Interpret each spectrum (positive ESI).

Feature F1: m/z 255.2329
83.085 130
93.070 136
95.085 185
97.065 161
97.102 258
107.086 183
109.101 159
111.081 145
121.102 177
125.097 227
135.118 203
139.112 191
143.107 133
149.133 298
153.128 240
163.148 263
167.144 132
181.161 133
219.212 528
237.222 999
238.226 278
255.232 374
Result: The ion is C16H31O2+. Observed at 7.2 min.
Peak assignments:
- 83.085 C6H11+
- 93.070 C7H9+
- 95.085 C7H11+
- 97.065 C6H9O+
- 97.102 C7H13+
- 107.086 C8H11+
- 109.101 C8H13+
- 111.081 C7H11O+
- 121.102 C9H13+
- 125.097 C8H13O+
- 135.118 C10H15+
- 139.112 C9H15O+
- 143.107 C8H15O2+
- 153.128 C10H17O+
- 167.144 C11H19O+
- 181.161 C12H21O+
- 219.212 C16H27+
- 237.222 C16H29O+
- 255.232 C16H31O2+ (precursor)

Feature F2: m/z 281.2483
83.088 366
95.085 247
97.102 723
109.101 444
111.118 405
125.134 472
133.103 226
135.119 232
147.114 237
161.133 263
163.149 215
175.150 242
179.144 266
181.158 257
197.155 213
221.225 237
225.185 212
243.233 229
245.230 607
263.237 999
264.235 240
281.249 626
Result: The ion is C18H33O2+. Likely class: Fatty Acyls. Observed at 7.3 min.
Peak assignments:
- 95.085 C7H11+
- 97.102 C7H13+
- 109.101 C8H13+
- 111.118 C8H15+
- 125.134 C9H17+
- 133.103 C10H13+
- 135.119 C10H15+
- 163.149 C12H19+
- 179.144 C12H19O+
- 197.155 C12H21O2+
- 225.185 C14H25O2+
- 243.233 C15H31O2+
- 245.230 C18H29+
- 263.237 C18H31O+
- 281.249 C18H33O2+ (precursor)

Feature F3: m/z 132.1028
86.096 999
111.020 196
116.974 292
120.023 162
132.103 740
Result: Likely formula C6H13NO2 ([M+H]+, ion C6H14NO2+). Likely class: Carboxylic acids and derivatives. Observed at 7.4 min.
Ranked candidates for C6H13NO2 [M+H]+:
- 26% Isoleucine, CCC(C)C(N)C(=O)O
- 5% Leucine, CC(C)CC(N)C(=O)O
- 69% none of these
Peak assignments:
- 86.096 C5H12N+
- 132.103 C6H14NO2+ (precursor)

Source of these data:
Organism: Homo sapiens
Acquired on: maXis
Preparation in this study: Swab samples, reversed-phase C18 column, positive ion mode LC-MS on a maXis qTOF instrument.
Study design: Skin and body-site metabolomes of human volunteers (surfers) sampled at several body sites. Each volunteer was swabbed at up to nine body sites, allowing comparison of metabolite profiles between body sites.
Material: swab, nose
Method: C18 column, positive mode, maXis
Data set: Surferbiome Morocco
